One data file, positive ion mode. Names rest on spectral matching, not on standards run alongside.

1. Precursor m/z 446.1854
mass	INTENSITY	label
93.0455	60	C5H5N2+
100.1124	340	C6H14N+
101.1148	23
103.0541	115	C8H7+
107.0480	43	C7H7O+
119.0670	24
120.0548	87	C6H6N3+
121.0373	38
147.0655	29
148.0222	23
150.0655	37
158.0800	24
167.0156	445	C8H7O2S+
181.1204	29
184.0399	47	C11H6NO2+
204.9609	31
241.1565	24
247.1662	25
256.1070	95
286.0631	494	C14H12N3O2S+
287.0641	70
289.1812	21
304.0735	594	C14H14N3O3S+
305.0751	62
321.0996	1000	C14H17N4O3S+
322.1043	133
347.0790	195	C15H15N4O4S+ (loss of C6H13N)
353.2423	22
Interpretation: Likely formula C21H27N5O4S ([M+H]+, ion C21H28N5O4S+). Confidence 0.97.

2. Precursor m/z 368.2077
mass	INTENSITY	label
55.0538	345	C4H7+
56.0499	281	C3H6N+
83.0606	155
98.0821	346
98.0937	305
102.0542	581
125.0830	924
151.1091	222
160.0373	180	C7H4N4O+•
162.0567	235
173.0895	205
174.0529	727	C8H6N4O+•
181.0479	149
200.0662	518
205.0791	233
207.1605	536	C11H19N4+
214.0825	137
220.9965	155
224.0658	191
229.1187	147
237.1049	152
239.0848	147
241.0930	552
243.1117	194	C14H15N2O2+
258.1228	170	C14H16N3O2+
286.1281	1000	C14H16N5O2+ (loss of C6H10)
308.8230	147
368.2075	593	precursor
Interpretation: Formula C20H25N5O2, ion [M+H]+. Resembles 3,4-Dehydro Cilostazol (O=c1ccc2cc(OCCCCc3nnnn3C3CCCCC3)ccc2[nH]1) but not peak for peak; possibly an isomer.

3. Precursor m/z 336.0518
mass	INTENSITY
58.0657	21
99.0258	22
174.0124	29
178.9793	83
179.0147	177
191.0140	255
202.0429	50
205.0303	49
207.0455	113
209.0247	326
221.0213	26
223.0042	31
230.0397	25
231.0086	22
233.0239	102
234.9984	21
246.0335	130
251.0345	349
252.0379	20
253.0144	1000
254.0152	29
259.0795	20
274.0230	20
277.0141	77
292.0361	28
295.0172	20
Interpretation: No confident match or formula.

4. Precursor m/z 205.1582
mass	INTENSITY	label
43.0545	293	C3H7+
55.0173	350	C3H3O+
57.0699	230	C4H9+
73.0835	286
79.0539	406	C6H7+
81.0700	76	C6H9+
91.0532	270	C7H7+
93.0692	253	C7H9+
100.1103	60
107.0850	54	C8H11+ (loss of C6H10O)
119.0857	326	C9H11+ (loss of C5H10O)
121.0620	127
121.1022	413
131.0860	573	C10H11+ (loss of C4H10O)
134.9260	58
135.0766	312
135.1136	77
139.9240	122
141.0662	119
145.0996	438	C11H13+ (loss of C3H8O)
145.8651	99
149.0599	132
149.0956	142	C10H13O+ (loss of C4H8)
159.0468	121
161.1284	112
177.1260	205	C12H17O+ (loss of C2H4)
190.0774	126
205.1586	1000	precursor
Interpretation: The ion is C14H21O+. Confidence 0.99.

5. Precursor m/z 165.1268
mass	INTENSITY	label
41.0387	370	C3H5+
53.0384	224	C4H5+
56.9425	205
56.9646	114
67.0544	674	C5H7+ (loss of C6H10O)
73.0618	186
77.0377	335	C6H5+ (loss of C5H12O)
77.9414	208
79.0546	248	C6H7+ (loss of C5H10O)
81.0705	1000	C6H9+ (loss of C5H8O)
81.9385	197
82.0642	138
83.0493	288	C5H7O+ (loss of C6H10)
83.0841	132	C6H11+ (loss of C5H6O)
91.0546	886	C7H7+ (loss of C4H10O)
93.0691	172	C7H9+ (loss of C4H8O)
95.0870	257
97.0644	271	C6H9O+ (loss of C5H8)
105.0693	431	C8H9+ (loss of C3H8O)
107.0833	155
109.0991	131
119.0852	596	C9H11+ (loss of C2H6O)
120.9751	210
121.1008	272	C9H13+ (loss of C2H4O)
128.0608	152
147.0603	112
147.1189	262
150.0391	141
Interpretation: Likely formula C11H16O ([M+H]+, ion C11H17O+). Confidence 0.91.

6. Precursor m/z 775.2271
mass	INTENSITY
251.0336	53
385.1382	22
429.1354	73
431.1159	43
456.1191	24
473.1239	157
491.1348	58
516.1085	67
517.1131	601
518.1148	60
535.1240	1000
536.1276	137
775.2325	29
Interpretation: No confident match or formula.

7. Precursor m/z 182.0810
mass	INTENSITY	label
53.0371	46
55.0168	53	C3H3O+
57.0694	33
67.0180	134	C4H3O+
67.0544	123	C5H7+
71.0491	82	C4H7O+
77.0393	129	C6H5+
91.0533	279	C7H7+ (loss of C2H5NO3)
93.9722	153
95.0495	211	C6H7O+ (loss of C3H5NO2)
95.9729	115
96.9361	74
97.9445	86
97.9691	84
105.0332	59	C7H5O+ (loss of C2H7NO2)
108.0420	67
109.0751	77
119.0479	516	C8H7O+ (loss of CH5NO2)
123.0448	155	C7H7O2+ (loss of C2H5NO)
131.8956	96
133.9109	107
134.9122	35
136.0760	1000	C8H10NO+ (loss of CH2O2)
137.9619	35
140.9539	36
147.0426	59	C9H7O2+ (loss of H2O + NH3)
165.0681	96
167.0697	35
Interpretation: The ion is C9H12NO3+. Confidence 1.00.
Ranked candidates for C9H11NO3 [M+H]+: Tyrosine, NC(Cc1ccc(O)cc1)C(=O)O: 10% | 3-Hydroxyphenylalanine, NC(Cc1cccc(O)c1)C(=O)O: 4% | o-Tyrosine, NC(Cc1ccccc1O)C(=O)O: 4% | something else: 82%

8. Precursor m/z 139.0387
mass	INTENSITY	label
41.0386	169	C3H5+ (loss of C4H2O3)
43.0180	375	C2H3O+ (loss of C5H4O2)
53.0387	62	C4H5+ (loss of C3H2O3)
55.0542	134	C4H7+ (loss of C3O3)
65.0388	1000	C5H5+ (loss of C2H2O3)
67.0539	32
83.0485	44	C5H7O+ (loss of C2O2)
93.0324	84	C6H5O+ (loss of CH2O2)
111.0431	30
121.0274	85	C7H5O2+ (loss of H2O)
Interpretation: The ion is C7H7O3+. Confidence 1.00.

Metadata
Species: Homo sapiens
MS platform: 6545 Q-TOF LC/MS
Study: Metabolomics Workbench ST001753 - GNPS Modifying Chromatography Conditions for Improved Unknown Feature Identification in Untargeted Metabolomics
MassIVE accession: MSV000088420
